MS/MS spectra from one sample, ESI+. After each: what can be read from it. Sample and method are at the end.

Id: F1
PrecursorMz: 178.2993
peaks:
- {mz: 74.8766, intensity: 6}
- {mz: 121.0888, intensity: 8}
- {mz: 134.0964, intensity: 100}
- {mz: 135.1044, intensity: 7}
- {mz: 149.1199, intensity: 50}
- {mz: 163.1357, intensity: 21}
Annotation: Unknown. RT = 13.7 min

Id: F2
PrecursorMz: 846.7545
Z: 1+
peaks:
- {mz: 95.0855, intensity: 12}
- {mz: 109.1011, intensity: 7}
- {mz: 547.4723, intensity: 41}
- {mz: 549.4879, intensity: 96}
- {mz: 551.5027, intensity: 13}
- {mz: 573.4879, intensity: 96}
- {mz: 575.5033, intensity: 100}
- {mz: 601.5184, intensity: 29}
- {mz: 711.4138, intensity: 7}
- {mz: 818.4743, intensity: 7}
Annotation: Fragment formulas: 575.5033 C37H67O4+, 549.4879 C35H65O4+. [M+NH4]+ of TG 50:3, C53H96O6 (rule-based lipid annotation). RT = 13.7 min

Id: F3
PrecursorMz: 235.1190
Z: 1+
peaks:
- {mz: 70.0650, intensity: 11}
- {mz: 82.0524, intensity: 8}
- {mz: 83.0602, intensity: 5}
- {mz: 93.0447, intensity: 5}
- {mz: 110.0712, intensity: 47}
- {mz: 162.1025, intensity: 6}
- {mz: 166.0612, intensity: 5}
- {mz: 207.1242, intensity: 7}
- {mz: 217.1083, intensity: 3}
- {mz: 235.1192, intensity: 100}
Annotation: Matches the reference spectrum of Cyclo(his-pro). Formula C11H14N4O2, ion [M+H]+, structure O=C1NC(Cc2cnc[nH]2)C(=O)N2CCCC12. No standard was run, so an isomer is possible. RT = 13.7 min

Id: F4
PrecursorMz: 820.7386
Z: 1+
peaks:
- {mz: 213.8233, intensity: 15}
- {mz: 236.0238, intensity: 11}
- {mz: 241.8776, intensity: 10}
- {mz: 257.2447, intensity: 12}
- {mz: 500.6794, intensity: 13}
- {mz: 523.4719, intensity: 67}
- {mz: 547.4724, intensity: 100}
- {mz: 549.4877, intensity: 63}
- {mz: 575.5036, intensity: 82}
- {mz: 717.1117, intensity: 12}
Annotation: triacylglycerol; TG 48:2; C51H94O6; [M+NH4]+. RT = 13.7 min

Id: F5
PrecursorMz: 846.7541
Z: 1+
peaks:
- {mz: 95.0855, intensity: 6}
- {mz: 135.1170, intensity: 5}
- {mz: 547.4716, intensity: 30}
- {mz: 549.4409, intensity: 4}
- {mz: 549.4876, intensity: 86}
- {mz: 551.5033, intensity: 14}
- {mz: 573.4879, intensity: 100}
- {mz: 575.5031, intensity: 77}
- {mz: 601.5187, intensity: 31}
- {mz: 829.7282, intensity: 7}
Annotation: Level 3: TG 50:3 | C53H96O6 | [M+NH4]+. RT = 13.8 min

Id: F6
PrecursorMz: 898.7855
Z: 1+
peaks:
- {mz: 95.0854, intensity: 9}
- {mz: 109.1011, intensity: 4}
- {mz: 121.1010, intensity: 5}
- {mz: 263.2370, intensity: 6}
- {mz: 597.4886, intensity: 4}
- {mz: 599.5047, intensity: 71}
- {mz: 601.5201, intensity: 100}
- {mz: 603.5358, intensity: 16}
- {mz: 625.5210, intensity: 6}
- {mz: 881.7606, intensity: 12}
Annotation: triacylglycerol; TG 54:5; C57H100O6; [M+NH4]+. RT = 13.8 min

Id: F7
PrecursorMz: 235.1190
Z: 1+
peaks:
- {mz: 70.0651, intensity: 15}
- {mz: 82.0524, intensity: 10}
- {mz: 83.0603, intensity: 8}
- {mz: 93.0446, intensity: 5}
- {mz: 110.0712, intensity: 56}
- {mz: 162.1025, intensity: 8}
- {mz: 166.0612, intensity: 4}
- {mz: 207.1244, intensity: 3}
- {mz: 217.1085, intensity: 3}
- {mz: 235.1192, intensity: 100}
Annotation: Diagnostic: 110.0712 histidine immonium, 70.0651 pyrrolinium (proline/pyrrolidine immonium). [M+H]+ of Cyclo(his-pro) (C11H14N4O2); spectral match. O=C1NC(Cc2cnc[nH]2)C(=O)N2CCCC12 Isomers are not excluded. Belongs to Organic acids and derivatives / Carboxylic acids and derivatives. RT = 13.8 min

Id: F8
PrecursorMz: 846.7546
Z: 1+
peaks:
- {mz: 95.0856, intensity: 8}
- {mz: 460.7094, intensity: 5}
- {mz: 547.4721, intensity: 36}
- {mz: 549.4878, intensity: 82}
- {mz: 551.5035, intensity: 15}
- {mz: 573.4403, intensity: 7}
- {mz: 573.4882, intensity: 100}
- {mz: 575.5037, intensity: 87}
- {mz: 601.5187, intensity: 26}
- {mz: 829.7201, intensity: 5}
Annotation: Level 3: TG 50:3 | C53H96O6 | [M+NH4]+. RT = 13.8 min

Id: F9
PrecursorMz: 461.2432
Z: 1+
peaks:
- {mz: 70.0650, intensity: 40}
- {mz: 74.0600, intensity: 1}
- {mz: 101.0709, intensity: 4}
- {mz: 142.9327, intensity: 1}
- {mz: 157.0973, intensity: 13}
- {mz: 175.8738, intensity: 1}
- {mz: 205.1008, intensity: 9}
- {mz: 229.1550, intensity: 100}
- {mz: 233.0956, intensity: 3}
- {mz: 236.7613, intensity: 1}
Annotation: The ion is C20H37N4O6S+. Class: Carboxylic acids and derivatives. Estimated probability 1.00. RT = 13.8 min

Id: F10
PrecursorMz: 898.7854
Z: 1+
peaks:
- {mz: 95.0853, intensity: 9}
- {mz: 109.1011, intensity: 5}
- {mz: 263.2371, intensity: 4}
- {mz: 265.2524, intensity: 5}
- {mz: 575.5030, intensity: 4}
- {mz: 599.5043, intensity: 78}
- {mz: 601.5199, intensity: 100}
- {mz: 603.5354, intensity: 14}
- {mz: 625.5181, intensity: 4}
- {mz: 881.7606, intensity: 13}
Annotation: [M+NH4]+ of TG 54:5, C57H100O6 (rule-based lipid annotation). Only the total of carbons and double bonds is known. RT = 13.8 min

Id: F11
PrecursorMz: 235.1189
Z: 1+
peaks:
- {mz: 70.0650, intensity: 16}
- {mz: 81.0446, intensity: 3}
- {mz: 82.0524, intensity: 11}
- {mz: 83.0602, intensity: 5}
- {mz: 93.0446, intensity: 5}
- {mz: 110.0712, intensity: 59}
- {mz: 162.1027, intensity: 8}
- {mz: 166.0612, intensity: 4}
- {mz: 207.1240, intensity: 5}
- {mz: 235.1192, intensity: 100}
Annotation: The precursor loses CO (carbon monoxide) to 207.1240. Diagnostic: 110.0712 histidine immonium, 70.0650 pyrrolinium (proline/pyrrolidine immonium). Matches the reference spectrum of Cyclo(his-pro). Formula C11H14N4O2, ion [M+H]+, structure O=C1NC(Cc2cnc[nH]2)C(=O)N2CCCC12. RT = 13.9 min

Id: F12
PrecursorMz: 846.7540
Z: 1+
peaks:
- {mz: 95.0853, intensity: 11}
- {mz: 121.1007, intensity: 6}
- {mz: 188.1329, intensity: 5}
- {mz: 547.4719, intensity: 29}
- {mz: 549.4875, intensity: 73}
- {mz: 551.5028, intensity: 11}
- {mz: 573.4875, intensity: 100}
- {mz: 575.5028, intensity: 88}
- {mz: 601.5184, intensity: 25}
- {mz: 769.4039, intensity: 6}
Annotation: Fragment formulas: 575.5028 C37H67O4+, 573.4875 C37H65O4+, 549.4875 C35H65O4+, 547.4719 C35H63O4+. [M+NH4]+ of TG 50:3, C53H96O6 (rule-based lipid annotation). Only the total of carbons and double bonds is known. RT = 13.9 min

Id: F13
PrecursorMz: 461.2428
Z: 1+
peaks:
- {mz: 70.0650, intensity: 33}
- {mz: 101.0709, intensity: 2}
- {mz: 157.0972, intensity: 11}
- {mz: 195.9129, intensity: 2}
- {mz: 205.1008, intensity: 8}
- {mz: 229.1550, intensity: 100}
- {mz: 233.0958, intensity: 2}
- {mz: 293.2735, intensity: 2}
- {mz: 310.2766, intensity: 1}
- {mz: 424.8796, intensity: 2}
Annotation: The ion is C20H37N4O6S+. Class: Carboxylic acids and derivatives. Estimated probability 1.00. RT = 13.9 min

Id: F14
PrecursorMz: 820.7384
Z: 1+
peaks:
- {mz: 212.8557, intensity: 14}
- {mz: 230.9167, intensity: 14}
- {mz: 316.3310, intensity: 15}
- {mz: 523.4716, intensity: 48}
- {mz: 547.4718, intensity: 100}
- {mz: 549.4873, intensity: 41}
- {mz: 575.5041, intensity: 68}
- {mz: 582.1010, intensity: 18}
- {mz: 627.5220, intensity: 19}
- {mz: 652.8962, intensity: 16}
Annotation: Level 3: TG 48:2 | C51H94O6 | [M+NH4]+. Only the total of carbons and double bonds is known. RT = 13.9 min

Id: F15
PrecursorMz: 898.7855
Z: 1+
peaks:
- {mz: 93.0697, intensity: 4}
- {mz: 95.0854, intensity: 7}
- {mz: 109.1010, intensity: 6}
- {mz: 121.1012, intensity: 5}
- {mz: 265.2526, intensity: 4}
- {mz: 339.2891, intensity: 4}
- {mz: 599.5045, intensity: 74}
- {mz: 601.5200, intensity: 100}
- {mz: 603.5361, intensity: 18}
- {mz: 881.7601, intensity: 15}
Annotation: Fragment formulas: 601.5200 C39H69O4+, 599.5045 C39H67O4+. Lipid: TG 54:5 (C57H100O6, [M+NH4]+). RT = 13.9 min

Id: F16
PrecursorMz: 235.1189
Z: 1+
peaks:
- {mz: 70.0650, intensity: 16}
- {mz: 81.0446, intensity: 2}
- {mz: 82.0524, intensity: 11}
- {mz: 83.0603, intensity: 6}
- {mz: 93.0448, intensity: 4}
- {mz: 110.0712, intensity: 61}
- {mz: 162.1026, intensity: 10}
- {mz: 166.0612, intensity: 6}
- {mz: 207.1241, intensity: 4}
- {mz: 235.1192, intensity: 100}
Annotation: Level 2: Cyclo(his-pro) | C11H14N4O2 | [M+H]+ | O=C1NC(Cc2cnc[nH]2)C(=O)N2CCCC12. RT = 13.9 min

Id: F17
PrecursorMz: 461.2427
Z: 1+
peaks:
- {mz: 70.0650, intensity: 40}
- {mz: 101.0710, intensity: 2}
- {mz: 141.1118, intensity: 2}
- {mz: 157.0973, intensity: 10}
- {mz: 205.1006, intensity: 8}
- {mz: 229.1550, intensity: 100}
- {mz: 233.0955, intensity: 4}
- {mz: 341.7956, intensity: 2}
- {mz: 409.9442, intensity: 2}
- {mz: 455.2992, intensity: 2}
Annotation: The ion is C20H37N4O6S+. Estimated probability 1.00. RT = 13.9 min

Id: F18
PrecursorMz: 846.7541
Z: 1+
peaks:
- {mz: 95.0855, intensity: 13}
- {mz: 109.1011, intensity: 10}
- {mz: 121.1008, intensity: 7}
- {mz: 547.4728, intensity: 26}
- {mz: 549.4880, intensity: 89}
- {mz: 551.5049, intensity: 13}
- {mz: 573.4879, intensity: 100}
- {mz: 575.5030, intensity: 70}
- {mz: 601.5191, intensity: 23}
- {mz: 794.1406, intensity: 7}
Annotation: Peaks explained: 575.5030 C37H67O4+, 573.4879 C37H65O4+, 549.4880 C35H65O4+, 547.4728 C35H63O4+. Lipid: TG 50:3 (C53H96O6, [M+NH4]+). Sum composition; the individual chains are not resolved. RT = 13.9 min

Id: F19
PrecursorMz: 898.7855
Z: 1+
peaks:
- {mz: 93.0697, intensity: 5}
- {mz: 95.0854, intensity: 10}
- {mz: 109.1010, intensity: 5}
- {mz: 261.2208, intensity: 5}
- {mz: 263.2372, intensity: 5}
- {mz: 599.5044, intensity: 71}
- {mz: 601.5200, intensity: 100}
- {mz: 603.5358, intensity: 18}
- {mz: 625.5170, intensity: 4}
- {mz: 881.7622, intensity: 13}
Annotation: triacylglycerol; TG 54:5; C57H100O6; [M+NH4]+. Sum composition; the individual chains are not resolved. RT = 14.0 min

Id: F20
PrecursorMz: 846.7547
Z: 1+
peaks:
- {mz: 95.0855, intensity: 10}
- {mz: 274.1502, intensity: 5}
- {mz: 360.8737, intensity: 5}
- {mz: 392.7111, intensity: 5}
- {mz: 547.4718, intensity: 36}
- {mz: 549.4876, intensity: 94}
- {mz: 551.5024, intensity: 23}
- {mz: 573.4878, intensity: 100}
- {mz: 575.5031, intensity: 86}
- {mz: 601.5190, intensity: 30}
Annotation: triacylglycerol; TG 50:3; C53H96O6; [M+NH4]+. Sum composition; the individual chains are not resolved. RT = 14.0 min

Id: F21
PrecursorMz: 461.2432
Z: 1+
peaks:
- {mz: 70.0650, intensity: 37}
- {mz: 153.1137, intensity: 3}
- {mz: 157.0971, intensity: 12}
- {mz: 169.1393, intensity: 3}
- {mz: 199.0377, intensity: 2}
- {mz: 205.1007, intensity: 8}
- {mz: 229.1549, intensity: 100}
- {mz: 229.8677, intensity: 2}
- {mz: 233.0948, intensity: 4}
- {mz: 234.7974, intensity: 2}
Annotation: The ion is C20H37N4O6S+. Class: Carboxylic acids and derivatives. Estimated probability 1.00. RT = 14.0 min

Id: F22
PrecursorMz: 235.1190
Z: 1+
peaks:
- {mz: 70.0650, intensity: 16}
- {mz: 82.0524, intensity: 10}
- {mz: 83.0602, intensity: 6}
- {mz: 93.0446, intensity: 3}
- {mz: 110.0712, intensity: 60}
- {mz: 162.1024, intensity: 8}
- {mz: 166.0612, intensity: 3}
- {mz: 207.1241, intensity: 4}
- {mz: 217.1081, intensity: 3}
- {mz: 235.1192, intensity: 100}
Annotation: Characteristic ions: 110.0712 histidine immonium, 70.0650 pyrrolinium (proline/pyrrolidine immonium). [M+H]+, C11H14N4O2, O=C1NC(Cc2cnc[nH]2)C(=O)N2CCCC12, Cyclo(his-pro) [level 2] Stereochemistry is not determined. Class: Carboxylic acids and derivatives. RT = 14.0 min

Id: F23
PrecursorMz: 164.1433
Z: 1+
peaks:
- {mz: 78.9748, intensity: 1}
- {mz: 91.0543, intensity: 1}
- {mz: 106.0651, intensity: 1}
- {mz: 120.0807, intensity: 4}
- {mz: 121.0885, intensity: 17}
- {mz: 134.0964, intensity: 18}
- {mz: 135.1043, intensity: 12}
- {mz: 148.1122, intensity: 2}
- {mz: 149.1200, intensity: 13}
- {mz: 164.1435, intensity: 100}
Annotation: Assigned ions: 134.0964 C9H12N+, 120.0807 C8H10N+. Ion C11H18N+, likely [M+H]+ of C11H17N; structure open. Class: Pyridines and derivatives. Estimated probability 0.97. RT = 14.0 min

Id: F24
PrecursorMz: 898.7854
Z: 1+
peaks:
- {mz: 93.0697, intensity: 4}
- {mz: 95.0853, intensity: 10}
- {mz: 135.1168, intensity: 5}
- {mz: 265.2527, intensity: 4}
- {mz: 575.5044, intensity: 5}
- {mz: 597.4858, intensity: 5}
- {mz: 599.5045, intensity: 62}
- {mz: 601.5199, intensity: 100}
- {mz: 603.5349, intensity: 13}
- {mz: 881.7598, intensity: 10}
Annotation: [M+NH4]+ of TG 54:5, C57H100O6 (rule-based lipid annotation). Only the total of carbons and double bonds is known. RT = 14.0 min

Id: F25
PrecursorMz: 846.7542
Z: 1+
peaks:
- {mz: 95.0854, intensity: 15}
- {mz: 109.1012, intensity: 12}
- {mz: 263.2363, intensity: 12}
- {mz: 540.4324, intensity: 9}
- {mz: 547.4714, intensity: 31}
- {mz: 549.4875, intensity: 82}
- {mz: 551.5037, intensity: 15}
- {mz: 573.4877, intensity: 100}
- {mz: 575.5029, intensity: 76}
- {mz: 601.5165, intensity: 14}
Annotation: Main product ions: 575.5029 C37H67O4+, 573.4877 C37H65O4+, 551.5037 C35H67O4+, 549.4875 C35H65O4+, 547.4714 C35H63O4+, 95.0854 C7H11+. Level 3: TG 50:3 | C53H96O6 | [M+NH4]+. RT = 14.0 min

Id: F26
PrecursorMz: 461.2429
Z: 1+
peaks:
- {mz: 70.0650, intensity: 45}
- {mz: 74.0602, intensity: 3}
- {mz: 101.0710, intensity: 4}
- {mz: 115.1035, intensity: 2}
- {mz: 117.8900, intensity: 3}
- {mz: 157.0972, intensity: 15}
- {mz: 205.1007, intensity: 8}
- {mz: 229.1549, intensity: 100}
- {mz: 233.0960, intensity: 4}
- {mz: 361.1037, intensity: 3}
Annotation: The ion is C20H37N4O6S+. Class: Carboxylic acids and derivatives. Estimated probability 1.00. RT = 14.0 min

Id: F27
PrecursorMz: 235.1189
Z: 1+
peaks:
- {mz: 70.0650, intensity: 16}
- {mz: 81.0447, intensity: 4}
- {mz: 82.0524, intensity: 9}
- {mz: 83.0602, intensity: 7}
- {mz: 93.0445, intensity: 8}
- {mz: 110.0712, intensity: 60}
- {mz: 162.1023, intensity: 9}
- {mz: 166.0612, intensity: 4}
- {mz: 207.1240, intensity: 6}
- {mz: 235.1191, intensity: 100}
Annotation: Assigned ions: 207.1240 C10H15N4O+, 162.1023 C9H12N3+, 110.0712 C5H8N3+, 93.0445 C5H5N2+, 83.0602 C4H7N2+, 70.0650 C4H8N+. Level 2: Cyclo(his-pro) | C11H14N4O2 | [M+H]+ | O=C1NC(Cc2cnc[nH]2)C(=O)N2CCCC12. Belongs to Organic acids and derivatives / Carboxylic acids and derivatives. RT = 14.1 min

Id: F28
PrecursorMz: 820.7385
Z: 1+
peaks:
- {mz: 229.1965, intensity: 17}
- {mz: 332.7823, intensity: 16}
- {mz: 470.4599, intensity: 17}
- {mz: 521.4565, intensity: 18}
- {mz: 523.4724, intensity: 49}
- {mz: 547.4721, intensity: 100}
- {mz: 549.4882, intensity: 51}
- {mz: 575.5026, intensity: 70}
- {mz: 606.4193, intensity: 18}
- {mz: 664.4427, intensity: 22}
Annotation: Peaks explained: 575.5026 C37H67O4+, 549.4882 C35H65O4+, 547.4721 C35H63O4+. triacylglycerol; TG 48:2; C51H94O6; [M+NH4]+. Only the total of carbons and double bonds is known. RT = 14.1 min

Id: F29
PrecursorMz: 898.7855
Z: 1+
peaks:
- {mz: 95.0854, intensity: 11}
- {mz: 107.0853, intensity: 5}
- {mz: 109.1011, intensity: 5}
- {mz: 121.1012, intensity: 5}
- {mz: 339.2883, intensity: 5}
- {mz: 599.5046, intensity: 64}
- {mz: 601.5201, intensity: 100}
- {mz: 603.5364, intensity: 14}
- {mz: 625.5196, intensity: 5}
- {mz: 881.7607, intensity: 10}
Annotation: Main product ions: 881.7607 C57H101O6+, 601.5201 C39H69O4+, 599.5046 C39H67O4+, 121.1012 C9H13+, 109.1011 C8H13+, 95.0854 C7H11+. Lipid: TG 54:5 (C57H100O6, [M+NH4]+). Sum composition; the individual chains are not resolved. RT = 14.1 min

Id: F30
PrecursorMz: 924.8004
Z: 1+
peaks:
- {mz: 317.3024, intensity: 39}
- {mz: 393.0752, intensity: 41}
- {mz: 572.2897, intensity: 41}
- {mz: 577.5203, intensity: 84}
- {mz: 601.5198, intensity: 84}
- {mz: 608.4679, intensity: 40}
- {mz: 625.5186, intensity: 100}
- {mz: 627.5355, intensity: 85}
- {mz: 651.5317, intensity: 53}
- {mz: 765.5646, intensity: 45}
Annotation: [M+NH4]+ of TG 56:6, C59H102O6 (rule-based lipid annotation). RT = 14.1 min

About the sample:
MS platform: Orbitrap Fusion Lumos
Preparation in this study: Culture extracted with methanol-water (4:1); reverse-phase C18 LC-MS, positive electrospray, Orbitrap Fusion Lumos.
Extract: methanol-water (4:1)
Treatment: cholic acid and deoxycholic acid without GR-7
Material: culture
Method: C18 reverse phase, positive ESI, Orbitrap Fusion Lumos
Run type: medium control
Title: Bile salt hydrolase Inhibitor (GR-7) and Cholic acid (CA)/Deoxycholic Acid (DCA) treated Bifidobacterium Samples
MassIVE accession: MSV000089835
